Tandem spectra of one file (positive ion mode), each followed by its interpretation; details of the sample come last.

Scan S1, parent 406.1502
intense [> 25 %]: m/z 303.0860 [C16H15O6+] 151.0392 [C8H7O3+] 104.0707 [C4H10NO2+]
moderate [5–25 %]: m/z 123.0441 [C7H7O2+] 147.0441 [C9H7O2+] 139.0391 [C7H7O3+] 87.0442 [C4H7O2+] 165.0548 [C9H9O3+] 181.0495 [C9H9O4+] 193.0496 [C10H9O4+] 163.0392 [C9H7O3+]
faint [≤ 5 %]: m/z 285.0757 [C16H13O5+] 86.0602 [C4H8NO+] 173.0600 137.0599 153.0549 207.0656 119.0492
Interpretation: Likely formula C20H23NO8 ([M+H]+, ion C20H24NO8+). Likely class: Flavonoids. Confidence 0.94. Elutes at 7.5 min.
Structure candidates for C20H23NO8 [M+H]+, most likely first: O=C(O)CCCNCc1c(O)cc(O)c2c1OC(c1ccc(O)c(O)c1)C(O)C2 (in silico) (0.20); none of these (0.80)

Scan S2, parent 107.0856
intense [> 25 %]: m/z 91.0543 [C7H7+ (CH4 lost)] 107.0856 [precursor] 79.0545 [C6H7+ (C2H4 lost)] 105.0700
moderate [5–25 %]: m/z 95.0492
faint [≤ 5 %]: m/z 92.0621
Interpretation: The ion is C8H11+. Confidence 1.00. Elutes at 7.6 min.
Structure candidates for C8H12O [M+H-H2O]+, most likely first: 2,5-dimethylcyclohexa-2,4-dien-1-ol, CC1=CC=C(C)C(O)C1 (0.07); 1,5-dimethylcyclohexa-2,4-dien-1-ol, CC1=CC=CC(C)(O)C1 (0.06); 1,4-dimethylcyclohexa-2,4-dien-1-ol, CC1=CCC(C)(O)C=C1 (0.05); none of these (0.82)

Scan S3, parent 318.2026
intense [> 25 %]: m/z 200.1031 [C8H14N3O3+] 70.0655 [C4H8N+] 116.0707 [C5H10NO2+] 85.0398 [C3H5N2O+] 113.0710 [C5H9N2O+]
moderate [5–25 %]: m/z 318.2024 [precursor] 159.0767 [C6H11N2O3+] 300.1915 [C14H26N3O4+ (H2O lost)] 137.0711 [C7H9N2O+] 182.0926 114.0551 [C5H8NO2+] 282.1814 [C14H24N3O3+ (2 H2O lost)] 115.0867 [C5H11N2O+] 203.1392 [C9H19N2O3+]
faint [≤ 5 %]: m/z 183.0764 86.0965 142.1234 167.1181
Interpretation: Tentative composition C14H28N3O5+. Confidence 0.51. Elutes at 7.6 min.

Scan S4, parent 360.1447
intense [> 25 %]: m/z 208.0971 [C11H14NO3+] 191.0705 [C11H11O3+]
moderate [5–25 %]: m/z 360.1424 [precursor] 123.0441 [C7H7O2+] 190.0863 [C11H12NO2+] 163.0756 [C10H11O2+] 147.0440 [C9H7O2+]
faint [≤ 5 %]: m/z 325.1080 [C19H17O5+ (H2O + NH3 lost)] 179.0711 [C10H11O3+] 84.0809 [C5H10N+] 70.0654 173.0602 165.0545 342.1324 203.0703 202.1079 123.1168 216.1238
Interpretation: The ion is C19H22NO6+. Likely class: Flavonoids. Confidence 0.99. Elutes at 7.7 min.

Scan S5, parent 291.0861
intense [> 25 %]: m/z 139.0391 [C7H7O3+] 123.0442 [C7H7O2+]
moderate [5–25 %]: m/z 147.0442 [C9H7O2+] 165.0549 [C9H9O3+] 207.0655 [C11H11O4+ (C4H4O2 lost)] 161.0599 [C10H9O2+]
faint [≤ 5 %]: m/z 291.0860 [precursor] 119.0493 [C8H7O+] 179.0706 [C10H11O3+] 95.0493 [C6H7O+] 151.0392 [C8H7O3+] 143.0493 [C10H7O+]
Interpretation: C15H14O6, seen as [M+H]+. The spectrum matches epicatechin, Oc1cc(O)c2c(c1)OC(c1ccc(O)c(O)c1)C(O)C2 (MSI level 2). The spectrum does not separate it from 3`,4,4`,5,7-Pentahydroxyflavan (Oc1cc(O)c2c(c1)OC(c1ccc(O)c(O)c1)CC2O). (Phenylpropanoids and polyketides > Flavonoids). Elutes at 7.7 min.

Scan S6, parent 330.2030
intense [> 25 %]: m/z 200.1031 [C8H14N3O3+] 70.0655 [C4H8N+] 330.2017 [precursor] 116.0707 [C5H10NO2+] 85.0398 [C3H5N2O+] 137.0711 [C7H9N2O+] 215.1395 [C10H19N2O3+]
moderate [5–25 %]: m/z 182.0926 [C8H12N3O2+] 312.1915 [C15H26N3O4+ (H2O lost)] 155.1068 [C9H15O2+] 154.1228 [C9H16NO+] 197.1286 [C10H17N2O2+] 95.0856 [C7H11+] 249.1597 [C14H21N2O2+ (CH7NO3 lost)] 99.0553 [C4H7N2O+] 165.0662 [C8H9N2O2+]
faint [≤ 5 %]: m/z 267.1704 [C14H23N2O3+ (CH5NO2 lost)] 183.0766 [C8H11N2O3+]
Interpretation: The ion is C15H28N3O5+. Likely class: Carboxylic acids and derivatives. Confidence 0.98. Elutes at 7.7 min.

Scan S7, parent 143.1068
intense [> 25 %]: m/z 71.0495 [C4H7O+ (C4H8O lost)] 85.0650 [C5H9O+ (C3H6O lost)] 107.0856 [C8H11+ (2 H2O lost)] 125.0962 [C8H13O+ (H2O lost)]
moderate [5–25 %]: m/z 97.1013 [C7H13+ (CH2O2 lost)] 143.1069 [precursor] 73.0651 [C4H9O+ (C4H6O lost)] 83.0493 [C5H7O+ (C3H8O lost)] 83.0858 [C6H11+ (C2H4O2 lost)] 81.0701 [C6H9+ (C2H6O2 lost)] 120.0238 79.0545 [C6H7+ (C2H8O2 lost)]
faint [≤ 5 %]: m/z 70.0656 97.0650 [C6H9O+ (C2H6O lost)] 125.0236 97.0078 91.0541 84.9598
Interpretation: Likely formula C8H14O2 ([M+H]+, ion C8H15O2+). Confidence 0.87. Elutes at 7.8 min.

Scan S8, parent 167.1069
intense [> 25 %]: m/z 109.0649 [C7H9O+ (C3H6O lost)] 107.0856 [C8H11+ (C2H4O2 lost)] 149.0600 167.1068 [precursor] 149.0963 [C10H13O+ (H2O lost)] 81.0701 [C6H9+ (C4H6O2 lost)] 93.0700 [C7H9+ (C3H6O2 lost)] 121.0649 [C8H9O+ (C2H6O lost)] 79.0545 [C6H7+ (C4H8O2 lost)] 125.0962 [C8H13O+ (C2H2O lost)] 125.0598 [C7H9O2+ (C3H6 lost)] 91.0543 [C7H7+ (C3H8O2 lost)]
moderate [5–25 %]: m/z 121.1013 [C9H13+ (CH2O2 lost)] 95.0493 [C6H7O+ (C4H8O lost)] 97.0649 [C6H9O+ (C4H6O lost)] 139.0391 131.0857 [C10H11+ (2 H2O lost)] 123.0805 [C8H11O+ (C2H4O lost)]
Interpretation: The ion is C10H15O2+. Confidence 1.00. Elutes at 7.8 min.

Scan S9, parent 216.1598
intense [> 25 %]: m/z 198.1490 [C11H20NO2+ (H2O lost)] 86.0602 [C4H8NO+] 87.0442 [C4H7O2+] 216.1598 [precursor]
moderate [5–25 %]: m/z 130.1228 [C7H16NO+ (C4H6O2 lost)] 95.0856 [C7H11+] 98.0602 [C5H8NO+]
faint [≤ 5 %]: m/z 170.1542 [C10H20NO+ (CH2O2 lost)] 100.0758 71.0496
Interpretation: Likely formula C11H21NO3 ([M+H]+, ion C11H22NO3+). Likely class: Carboxylic acids and derivatives. Confidence 0.93. Elutes at 7.8 min.

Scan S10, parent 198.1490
intense [> 25 %]: m/z 198.1489 [precursor] 86.0602 [C4H8NO+]
moderate [5–25 %]: m/z 152.0817 98.0601 [C5H8NO+] 95.0858 [C7H11+] 175.0285 70.0655 [C4H8N+] 152.1068 [C9H14NO+ (C2H6O lost)] 124.0759 [C7H10NO+ (C4H10O lost)] 100.0760 [C5H10NO+ (C6H10O lost)] 95.0490 [C6H7O+] 140.0703 [C7H10NO2+ (C4H10 lost)] 180.1006 152.0703 84.9598 174.9851 140.0467
faint [≤ 5 %]: m/z 193.0383
Interpretation: The ion is C11H20NO2+. Confidence 0.99. Elutes at 7.8 min.
Structure candidates for C11H21NO3 [M+H-H2O]+, most likely first: GABA-C7:0, CCCCCCC(=O)NCCCC(=O)O (in silico) (0.11); none of these (0.89)

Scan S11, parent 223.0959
intense [> 25 %]: m/z 223.0956 [precursor] 177.0912 [C11H13O2+ (CH2O2 lost)]
moderate [5–25 %]: m/z 117.0700 [C9H9+] 145.0649 [C10H9O+ (C2H6O3 lost)] 115.0544 [C9H7+] 205.0860 [C12H13O3+ (H2O lost)] 91.0544 [C7H7+] 163.0756 [C10H11O2+ (C2H4O2 lost)] 121.0649 [C8H9O+] 137.0599 [C8H9O2+ (C4H6O2 lost)]
faint [≤ 5 %]: m/z 144.0571 135.0806 [C9H11O+ (C3H4O3 lost)] 95.0493 [C6H7O+] 159.0809 [C11H11O+ (CH2O2 + H2O lost)] 162.0679 133.0649 [C9H9O+ (C3H6O3 lost)] 187.0758 [C12H11O2+ (2 H2O lost)] 134.0727
Interpretation: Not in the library, but it fragments like 6-hydroxy-8-methoxy-3-methyl-3,4-dihydroisocoumarin (COc1cc(O)cc2c1C(=O)OC(C)C2) offset by +14.0157 = +CH2. That gives C12H14O4 ([M+H]+). The scaffold is a hypothesis. Elutes at 7.9 min.

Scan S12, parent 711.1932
intense [> 25 %]: m/z 127.0391 [C6H7O3+] 139.0391 [C7H7O3+] 163.0392 [C9H7O3+] 123.0441 [C7H7O2+] 291.0862 [C15H15O6+] 247.0603 [C13H11O5+] 135.0441 [C8H7O2+] 271.0598 [C15H11O5+] 409.0920 [C22H17O8+]
moderate [5–25 %]: m/z 287.0548 [C15H11O6+] 289.0704 [C15H13O6+] 301.0702 [C16H13O6+] 275.0549 [C14H11O6+] 427.1034 [C22H19O9+] 259.0598 [C14H11O5+] 151.0391 [C8H7O3+] 283.0594 [C16H11O5+] 257.0449 [C14H9O5+]
Interpretation: Likely formula C35H34O16 ([M+H]+, ion C35H35O16+). Likely class: Flavonoids. Confidence 0.97. Elutes at 7.9 min.
Structure candidates for C35H34O16 [M+H]+, most likely first: Oc1cc(O)c2c(c1)OC(c1ccc(O)c(O)c1)C(OC1OCC(O)C(O)C1O)C2c1c(O)cc(O)c2c1OC(c1ccc(O)c(O)c1)C(O)C2 (in silico) (0.16); Oc1cc(O)c2c(c1)OC(c1ccc(O)c(O)c1)C(O)C2c1c(OC2OCC(O)C(O)C2O)cc(O)c2c1OC(c1ccc(O)c(O)c1)C(O)C2 (0.06); none of these (0.78)

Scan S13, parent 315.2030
intense [> 25 %]: m/z 315.2029 [precursor] 141.0911 [C8H13O2+] 175.1192 [C6H15N4O2+] 70.0655 [C4H8N+] 158.0927 [C6H12N3O2+]
moderate [5–25 %]: m/z 95.0856 116.0707 [C5H10NO2+] 81.0701 112.0870 [C5H10N3+] 85.0286 123.0805 130.0976 [C5H12N3O+] 115.0867 [C5H11N2O+] 237.1599 [C13H21N2O2+ (CH6N2O2 lost)] 298.1755 [C14H24N3O4+ (NH3 lost)]
faint [≤ 5 %]: m/z 280.1654 72.0811 [C4H10N+] 297.1923 [C14H25N4O3+ (H2O lost)]
Interpretation: Level 3: related to the [M+H]+ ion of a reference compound, CCC=CC(=O)NC(CCCNC(=N)N)C(=O)O, with +C3H6O (+58.0419 Da). Likely C14H26N4O4, observed as [M+H]+. Treat the relationship as a lead only. Elutes at 7.9 min.

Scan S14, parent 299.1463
intense [> 25 %]: m/z 299.1461 [precursor]
moderate [5–25 %]: m/z 281.1357 [C13H22NaO5+ (H2O lost)] 251.1254 [C12H20NaO4+ (CH4O2 lost)]
faint [≤ 5 %]: m/z 123.1169 [C9H15+] 269.1364 [C12H22NaO5+ (CH2O lost)] 81.0701 [C6H9+] 202.1078 145.0497 [C6H9O4+] 84.0810 241.1051 [C10H18NaO5+ (C3H6O lost)] 99.0442 [C5H7O2+] 102.0914 143.0942 281.1013 70.0654 225.1101 [C10H18NaO4+ (C3H6O2 lost)] 199.0943 [C8H16NaO4+] 85.0648
Interpretation: Likely formula C13H24O6 ([M+Na]+, ion C13H24NaO6+). Confidence 0.92. Elutes at 7.9 min.

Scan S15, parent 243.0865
intense [> 25 %]: m/z 140.0469 [C7H8O3+•] 155.0704 [C8H11O3+ (C3H4O3 lost)] 181.0497 [C9H9O4+ (C2H6O2 lost)] 207.0654 [C11H11O4+ (2 H2O lost)] 193.0497 [C10H9O4+ (CH6O2 lost)]
moderate [5–25 %]: m/z 137.0598 [C8H9O2+] 165.0549 [C9H9O3+ (C2H6O3 lost)] 180.0419 [C9H8O4+•] 225.0761 [C11H13O5+ (H2O lost)] 123.0441 [C7H7O2+] 95.0492 [C6H7O+] 195.0652 [C10H11O4+ (CH4O2 lost)] 109.0649 [C7H9O+] 179.0704 [C10H11O3+ (CH2O2 + H2O lost)] 91.0543 [C7H7+] 133.0285 [C8H5O2+] 243.0863 [precursor] 197.0809 [C10H13O4+ (CH2O2 lost)]
Interpretation: Likely formula C11H14O6 ([M+H]+, ion C11H15O6+). Likely class: Organooxygen compounds. Confidence 1.00. Elutes at 7.9 min.
Structure candidates for C11H14O6 [M+H]+, most likely first: 2,3-dihydroxy-1-(4-hydroxy-3,5-dimethoxyphenyl)propan-1-one, COc1cc(C(=O)C(O)CO)cc(OC)c1O (0.48); methyl 2-hydroxy-2-(4-hydroxy-3,5-dimethoxyphenyl)acetate, COC(=O)C(O)c1cc(OC)c(O)c(OC)c1 (0.04); none of these (0.48)

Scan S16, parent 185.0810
intense [> 25 %]: m/z 153.0548 [C8H9O3+ (CH4O lost)] 125.0598 [C7H9O2+ (C2H4O2 lost)] 154.0626 [C8H10O3+•] 185.0810 [precursor]
moderate [5–25 %]: m/z 110.0363 [C6H6O2+•] 139.0391 [C7H7O3+ (C2H6O lost)] 170.0575
faint [≤ 5 %]: m/z 111.0442 [C6H7O2+ (C3H6O2 lost)] 95.0128 [C5H3O2+ (C4H10O2 lost)] 127.0391 [C6H7O3+ (C3H6O lost)] 155.0341 [C7H7O4+ (C2H6 lost)]
Interpretation: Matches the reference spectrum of 3,4,5-Trimethoxyphenol. Formula C9H12O4, ion [M+H]+, structure Oc1cc(OC)c(OC)c(OC)c1. Compound class: Benzenoids > Phenols. Elutes at 7.9 min.

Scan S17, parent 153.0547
intense [> 25 %]: m/z 125.0599 [C7H9O2+ (CO lost)] 110.0364 [C6H6O2+•] 153.0548 [precursor] 95.0492 [C6H7O+ (C2H2O2 lost)]
moderate [5–25 %]: m/z 107.0856 95.0128 [C5H3O2+ (C3H6O lost)] 93.0700 111.0805 111.0442 [C6H7O2+ (C2H2O lost)] 109.0649 [C7H9O+ (CO2 lost)] 79.0545 [C6H7+ (C2H2O3 lost)] 81.0701 [C6H9+ (C2O3 lost)] 135.0806 125.0962
faint [≤ 5 %]: m/z 107.0492 [C7H7O+ (CH2O2 lost)] 91.0543 [C7H7+ (CH2O3 lost)] 82.0416 79.0181
Interpretation: The ion is C8H9O3+. May be an in-source fragment. Confidence 1.00. Co-elutes with S16, which gives this ion as a fragment: possibly formed in the source. Elutes at 8.0 min.

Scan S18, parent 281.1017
intense [> 25 %]: m/z 263.0913 [C14H15O5+ (H2O lost)] 221.0811 [C12H13O4+ (C2H4O2 lost)] 81.0337 [C5H5O+] 206.0576 [C11H10O4+•] 281.1008 [precursor]
moderate [5–25 %]: m/z 191.0703 [C11H11O3+ (C3H6O3 lost)] 220.0733 [C12H12O4+•] 235.0965 [C13H15O4+ (CH2O2 lost)] 191.0340 [C10H7O4+ (C4H10O2 lost)] 204.0783 [C12H12O3+•] 192.0782 [C11H12O3+•] 205.0499 [C11H9O4+ (C3H8O2 lost)] 223.0955 219.0657 [C12H11O4+ (C2H6O2 lost)] 248.0682 177.0546 [C10H9O3+] 233.0446 [C12H9O5+ (C2H8O lost)] 197.0810 [C10H13O4+ (C4H4O2 lost)]
Interpretation: The ion is C14H17O6+. Confidence 0.99. Elutes at 8.0 min.

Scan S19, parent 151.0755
intense [> 25 %]: m/z 123.0805 [C8H11O+ (CO lost)]
moderate [5–25 %]: m/z 105.0700 [C8H9+ (CH2O2 lost)] 95.0856 [C7H11+ (C2O2 lost)] 109.0649 [C7H9O+ (C2H2O lost)] 151.0757 [precursor] 81.0701 [C6H9+ (C3H2O2 lost)]
faint [≤ 5 %]: m/z 79.0545 [C6H7+ (C3H4O2 lost)] 95.0492 [C6H7O+ (C3H4O lost)] 93.0700 [C7H9+ (C2H2O2 lost)] 133.0649 91.0543
Interpretation: The ion is C9H11O2+. May be an in-source fragment. Confidence 1.00. Elutes at 8.0 min.

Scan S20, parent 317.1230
intense [> 25 %]: m/z 194.0576 [C10H10O4+•] 197.0810 [C10H13O4+] 182.0576 [C9H10O4+•] 209.0811 [C11H13O4+] 167.0705 [C9H11O3+] 263.0914 [C14H15O5+ (3 H2O lost)] 185.0811 [C9H13O4+] 178.0627 [C10H10O3+•]
moderate [5–25 %]: m/z 281.1017 [C14H17O6+ (2 H2O lost)] 227.0918 [C11H15O5+ (C3H6O3 lost)] 251.0916 [C13H15O5+ (CH6O3 lost)] 170.0577 [C8H10O4+•] 153.0549 [C8H9O3+] 179.0341 235.0969 [C13H15O4+ (CH6O4 lost)] 181.0861 [C10H13O3+] 81.0338 [C5H5O+] 166.0627 [C9H10O3+•]
Interpretation: Likely formula C14H20O8 ([M+H]+, ion C14H21O8+). Confidence 0.97. Elutes at 8.0 min.

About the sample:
Species: Solanum lycopersicum
Mass spectrometer: Q Exactive
Method: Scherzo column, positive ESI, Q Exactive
Extract: methanol-water (1:1)
Material: Locular Tissue
Project: Tomato Endophyte Positive Mode
Keywords: Tomato, Endophyte
